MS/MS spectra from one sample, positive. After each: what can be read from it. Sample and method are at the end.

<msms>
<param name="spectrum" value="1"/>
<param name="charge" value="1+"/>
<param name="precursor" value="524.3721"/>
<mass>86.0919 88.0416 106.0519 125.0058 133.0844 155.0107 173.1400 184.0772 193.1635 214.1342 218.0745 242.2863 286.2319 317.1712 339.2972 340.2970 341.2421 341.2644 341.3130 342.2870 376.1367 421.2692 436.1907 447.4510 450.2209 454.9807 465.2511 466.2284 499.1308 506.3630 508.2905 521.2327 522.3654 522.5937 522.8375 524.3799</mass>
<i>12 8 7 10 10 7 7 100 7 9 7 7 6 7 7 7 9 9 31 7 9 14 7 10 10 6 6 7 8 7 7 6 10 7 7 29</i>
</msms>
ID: Composition C26H55NO7P+; not identified further. Likely class: Glycerophospholipids. Confidence 0.97. Retention time: 6.8 min.
Fragment ions: 155.0107: C3H8O5P+; 184.0772: C12H10NO+; 242.2863: C16H36N+; 317.1712: C12H30O7P+; 421.2692: C21H42O6P+ (C5H13NO lost); 506.3630: C26H53NO6P+ (H2O lost)

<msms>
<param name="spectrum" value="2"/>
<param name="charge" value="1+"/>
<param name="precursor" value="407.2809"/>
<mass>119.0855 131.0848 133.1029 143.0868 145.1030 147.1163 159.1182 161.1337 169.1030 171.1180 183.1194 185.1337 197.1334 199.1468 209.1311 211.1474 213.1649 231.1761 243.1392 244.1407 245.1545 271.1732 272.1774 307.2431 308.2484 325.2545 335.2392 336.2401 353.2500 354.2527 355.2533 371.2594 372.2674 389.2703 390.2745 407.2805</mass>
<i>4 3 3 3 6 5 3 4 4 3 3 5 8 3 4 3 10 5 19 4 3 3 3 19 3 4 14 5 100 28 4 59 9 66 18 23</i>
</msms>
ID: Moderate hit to 3-alpha-7-beta-12-keto, CC(CCC(=O)O)C1CCC2C3C(O)CC4CC(O)CCC4(C)C3CC(=O)C12C; C24H38O5 as [M+H]+. The formula is firmer than the structure. Compound class: Steroids and steroid derivatives. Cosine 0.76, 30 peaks. Retention time: 4.3 min.
Fragment ions: 119.0855: C9H11+; 131.0848: C10H11+; 143.0868: C11H11+; 147.1163: C11H15+; 161.1337: C12H17+; 171.1180: C13H15+; 185.1337: C14H17+; 197.1334: C15H17+; 199.1468: C15H19+; 211.1474: C16H19+ (C8H20O5 lost); 213.1649: C16H21+ (C8H18O5 lost); 231.1761: C16H23O+ (C8H16O4 lost); 245.1545: C16H21O2+ (C8H18O3 lost); 307.2431: C23H31+ (CH8O5 lost); 325.2545: C23H33O+ (CH6O4 lost); 335.2392: C24H31O+ (H8O4 lost); 353.2500: C24H33O2+ (3 H2O lost); 371.2594: C24H35O3+ (2 H2O lost); 389.2703: C24H37O4+ (H2O lost); 407.2805: precursor

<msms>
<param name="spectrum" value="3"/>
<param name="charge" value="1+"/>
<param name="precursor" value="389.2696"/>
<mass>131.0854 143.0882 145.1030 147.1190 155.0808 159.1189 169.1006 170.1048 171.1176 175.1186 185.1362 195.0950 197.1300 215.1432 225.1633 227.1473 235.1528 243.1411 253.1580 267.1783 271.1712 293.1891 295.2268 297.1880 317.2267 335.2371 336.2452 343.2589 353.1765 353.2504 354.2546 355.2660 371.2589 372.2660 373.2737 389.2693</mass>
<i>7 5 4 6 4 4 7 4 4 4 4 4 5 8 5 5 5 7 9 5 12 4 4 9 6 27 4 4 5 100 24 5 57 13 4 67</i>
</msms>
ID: Composition C24H37O4+; not identified further. Likely class: Steroids and steroid derivatives. Confidence 1.00. Retention time: 4.2 min.
Fragment ions: 131.0854: C10H11+; 169.1006: C13H13+; 215.1432: C15H19O+ (C9H18O3 lost); 225.1633: C17H21+ (C7H16O4 lost); 271.1712: C18H23O2+ (C6H14O2 lost); 293.1891: C21H25O+ (C3H12O3 lost); 317.2267: C24H29+ (H8O4 lost); 335.2371: C24H31O+ (3 H2O lost); 353.2504: C24H33O2+ (2 H2O lost); 371.2589: C24H35O3+ (H2O lost); 389.2693: precursor

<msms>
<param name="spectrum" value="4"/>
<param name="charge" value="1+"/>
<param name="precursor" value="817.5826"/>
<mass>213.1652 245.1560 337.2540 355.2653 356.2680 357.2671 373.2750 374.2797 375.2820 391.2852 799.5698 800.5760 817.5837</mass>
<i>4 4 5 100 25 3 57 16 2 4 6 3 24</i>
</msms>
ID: Composition C48H81O10+; not identified further. Likely class: Steroids and steroid derivatives. Confidence 1.00. Retention time: 4.5 min.
Fragment ions: 337.2540: C24H33O+; 355.2653: C24H35O2+; 373.2750: C24H37O3+; 391.2852: C24H39O4+; 799.5698: C48H79O9+ (H2O lost); 817.5837: precursor
Candidates for C24H40O5 [2M+H]+, with the chance of each: cholic acid, CC(CCC(=O)O)C1CCC2C3C(O)CC4CC(O)CCC4(C)C3CC(O)C12C, p=0.30; not listed, p=0.70

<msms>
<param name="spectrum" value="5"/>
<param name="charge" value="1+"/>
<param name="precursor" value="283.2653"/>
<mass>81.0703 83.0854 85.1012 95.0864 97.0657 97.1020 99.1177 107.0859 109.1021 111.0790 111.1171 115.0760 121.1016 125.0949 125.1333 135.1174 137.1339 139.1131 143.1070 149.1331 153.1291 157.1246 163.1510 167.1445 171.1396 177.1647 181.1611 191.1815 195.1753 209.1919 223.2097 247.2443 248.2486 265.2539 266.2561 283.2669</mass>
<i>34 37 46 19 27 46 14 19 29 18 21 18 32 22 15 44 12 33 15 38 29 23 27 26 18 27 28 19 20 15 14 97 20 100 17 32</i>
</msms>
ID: Composition C18H35O2+; not identified further. Confidence 1.00. Retention time: 6.3 min.
Fragment ions: 81.0703: C6H9+; 83.0854: C6H11+; 85.1012: C6H13+ (C12H22O2 lost); 95.0864: C7H11+ (C11H24O2 lost); 97.0657: C6H9O+ (C12H26O lost); 97.1020: C7H13+ (C11H22O2 lost); 99.1177: C7H15+ (C11H20O2 lost); 107.0859: C8H11+ (C10H24O2 lost); 109.1021: C8H13+ (C10H22O2 lost); 111.1171: C8H15+ (C10H20O2 lost); 115.0760: C6H11O2+ (C12H24 lost); 121.1016: C9H13+ (C9H22O2 lost); 125.0949: C8H13O+ (C10H22O lost); 125.1333: C9H17+ (C9H18O2 lost); 135.1174: C10H15+ (C8H20O2 lost); 139.1131: C9H15O+ (C9H20O lost); 143.1070: C8H15O2+ (C10H20 lost); 149.1331: C11H17+ (C7H18O2 lost); 167.1445: C11H19O+ (C7H16O lost); 195.1753: C13H23O+ (C5H12O lost); 265.2539: C18H33O+ (H2O lost)

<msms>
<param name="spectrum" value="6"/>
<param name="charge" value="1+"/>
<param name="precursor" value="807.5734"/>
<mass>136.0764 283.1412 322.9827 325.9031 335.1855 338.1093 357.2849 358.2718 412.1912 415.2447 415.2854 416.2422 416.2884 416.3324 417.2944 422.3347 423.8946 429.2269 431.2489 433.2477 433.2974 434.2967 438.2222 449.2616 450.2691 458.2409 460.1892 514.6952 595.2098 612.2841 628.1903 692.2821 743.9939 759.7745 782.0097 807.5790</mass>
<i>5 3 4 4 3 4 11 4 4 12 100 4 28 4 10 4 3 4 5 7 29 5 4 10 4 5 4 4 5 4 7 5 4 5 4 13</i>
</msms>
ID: Composition C48H80NaO8+; not identified further. Confidence 0.91. Retention time: 5.2 min.
Fragment ions: 433.2974: C26H41O5+; 807.5790: precursor

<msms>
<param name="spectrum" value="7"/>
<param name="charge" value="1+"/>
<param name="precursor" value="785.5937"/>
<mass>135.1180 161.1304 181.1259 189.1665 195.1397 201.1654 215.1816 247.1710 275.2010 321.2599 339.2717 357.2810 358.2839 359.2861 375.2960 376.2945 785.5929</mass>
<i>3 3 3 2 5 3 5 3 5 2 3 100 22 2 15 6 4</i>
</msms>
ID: Composition C48H81O8+; not identified further. Likely class: Steroids and steroid derivatives. Confidence 1.00. Retention time: 5.2 min.
Fragment ions: 275.2010: C18H27O2+; 357.2810: C24H37O2+; 785.5929: precursor
Candidates for C24H40O4 [2M+H]+, with the chance of each: ChenoDeoxyCholic acid, CC(CCC(=O)O)C1CCC2C3C(O)CC4CC(O)CCC4(C)C3CCC12C, p=0.30; Hyodeoxycholic acid, CC(CCC(=O)O)C1CCC2C3CC(O)C4CC(O)CCC4(C)C3CCC12C, p=0.06; not listed, p=0.64

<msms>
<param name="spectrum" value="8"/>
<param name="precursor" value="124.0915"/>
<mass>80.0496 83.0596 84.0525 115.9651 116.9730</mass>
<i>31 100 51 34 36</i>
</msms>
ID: Unknown. Retention time: 9.0 min.

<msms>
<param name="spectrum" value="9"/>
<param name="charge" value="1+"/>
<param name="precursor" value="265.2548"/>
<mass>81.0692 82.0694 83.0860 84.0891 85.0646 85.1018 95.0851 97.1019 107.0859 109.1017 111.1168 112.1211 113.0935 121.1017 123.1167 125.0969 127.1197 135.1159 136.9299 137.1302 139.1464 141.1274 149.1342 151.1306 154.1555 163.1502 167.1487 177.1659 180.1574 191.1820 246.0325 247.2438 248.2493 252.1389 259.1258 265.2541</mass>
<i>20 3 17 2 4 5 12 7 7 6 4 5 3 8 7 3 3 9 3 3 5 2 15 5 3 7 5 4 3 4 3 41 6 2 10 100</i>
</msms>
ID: Composition C18H33O+; not identified further. Likely class: Fatty Acyls. Confidence 1.00. Co-elutes with scan 5, which gives this ion as a fragment: possibly formed in the source. Retention time: 6.3 min.
Fragment ions: 81.0692: C6H9+ (C12H24O lost); 83.0860: C6H11+ (C12H22O lost); 85.0646: C5H9O+ (C13H24 lost); 85.1018: C6H13+ (C12H20O lost); 95.0851: C7H11+ (C11H22O lost); 97.1019: C7H13+ (C11H20O lost); 107.0859: C8H11+ (C10H22O lost); 109.1017: C8H13+ (C10H20O lost); 111.1168: C8H15+ (C10H18O lost); 121.1017: C9H13+ (C9H20O lost); 123.1167: C9H15+ (C9H18O lost); 125.0969: C8H13O+ (C10H20 lost); 135.1159: C10H15+ (C8H18O lost); 141.1274: C9H17O+ (C9H16 lost); 247.2438: C18H31+ (H2O lost); 265.2541: precursor

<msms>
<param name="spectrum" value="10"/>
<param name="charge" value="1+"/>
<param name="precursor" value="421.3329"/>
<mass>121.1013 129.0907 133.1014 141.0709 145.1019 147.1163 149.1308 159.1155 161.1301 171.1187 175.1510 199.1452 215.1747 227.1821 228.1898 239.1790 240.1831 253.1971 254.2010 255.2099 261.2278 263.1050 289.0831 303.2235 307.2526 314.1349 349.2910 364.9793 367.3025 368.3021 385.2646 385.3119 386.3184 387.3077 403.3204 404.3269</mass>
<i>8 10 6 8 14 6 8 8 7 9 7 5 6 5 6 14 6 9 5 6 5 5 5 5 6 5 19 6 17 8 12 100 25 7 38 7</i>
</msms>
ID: Composition C26H45O4+; not identified further. Likely class: Steroids and steroid derivatives. Confidence 1.00. Retention time: 4.5 min.
Fragment ions: 121.1013: C9H13+; 129.0907: C7H13O2+; 133.1014: C10H13+; 141.0709: C11H9+; 145.1019: C11H13+; 147.1163: C11H15+; 349.2910: C26H37+ (H8O4 lost); 367.3025: C26H39O+ (3 H2O lost); 385.3119: C26H41O2+ (2 H2O lost); 403.3204: C26H43O3+ (H2O lost)

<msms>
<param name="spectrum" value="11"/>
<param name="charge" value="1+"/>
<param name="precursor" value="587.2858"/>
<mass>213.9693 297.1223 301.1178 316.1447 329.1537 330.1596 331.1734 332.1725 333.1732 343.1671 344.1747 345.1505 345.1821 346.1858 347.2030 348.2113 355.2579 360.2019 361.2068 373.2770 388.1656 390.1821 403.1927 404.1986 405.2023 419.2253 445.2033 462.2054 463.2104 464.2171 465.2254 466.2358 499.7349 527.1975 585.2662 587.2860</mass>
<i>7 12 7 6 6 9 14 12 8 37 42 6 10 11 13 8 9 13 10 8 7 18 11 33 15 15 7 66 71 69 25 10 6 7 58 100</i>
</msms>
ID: Likely formula C33H38N4O6 ([M+H]+, ion C33H39N4O6+). Likely class: Tetrapyrroles and derivatives. Confidence 0.95. Retention time: 4.2 min.
Fragment ions: 297.1223: C17H17N2O3+; 301.1178: C16H17N2O4+; 316.1447: C20H18N3O+; 329.1537: C23H21O2+; 330.1596: C21H20N3O+; 333.1732: C20H21N4O+; 344.1747: C22H22N3O+; 345.1505: C23H21O3+; 345.1821: C19H25N2O4+; 347.2030: C24H27O2+; 348.2113: C15H30N3O6+; 361.2068: C15H29N4O6+; 388.1656: C23H22N3O3+ (C10H17NO3 lost); 390.1821: C23H24N3O3+ (C10H15NO3 lost); 403.1927: C26H27O4+ (C7H12N4O2 lost); 445.2033: C28H29O5+ (C5H10N4O lost); 463.2104: C28H31O6+ (C5H8N4 lost); 464.2171: C26H30N3O5+ (C7H9NO lost); 587.2860: precursor
Candidates for C33H38N4O6 [M+H]+, with the chance of each: C=CC1=C(C)C(Cc2[nH]c(C=c3[nH]c(=CC4=NC(=O)C(C)C4=CC)c(C)c3CCC(=O)O)c(CCC(=O)O)c2C)NC1=O, p=0.30; not listed, p=0.70

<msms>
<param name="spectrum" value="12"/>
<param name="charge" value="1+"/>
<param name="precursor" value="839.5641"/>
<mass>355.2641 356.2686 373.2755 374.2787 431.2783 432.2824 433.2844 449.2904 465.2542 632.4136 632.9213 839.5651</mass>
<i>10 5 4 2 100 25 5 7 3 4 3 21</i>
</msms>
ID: Composition C48H80NaO10+; not identified further. Likely class: Steroids and steroid derivatives. Confidence 1.00. Retention time: 4.5 min.
Fragment ions: 355.2641: C24H35O2+; 373.2755: C24H37O3+; 839.5651: precursor

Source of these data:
Sample origin: Homo sapiens
MS platform: impact
Method: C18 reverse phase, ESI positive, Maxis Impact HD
Material: feces
Time: day 0
Clinical group: healthy
Extract: ethanol-water (9:1)
Dataset: Malawi Legume Study
Tags: Stool, metabolomics
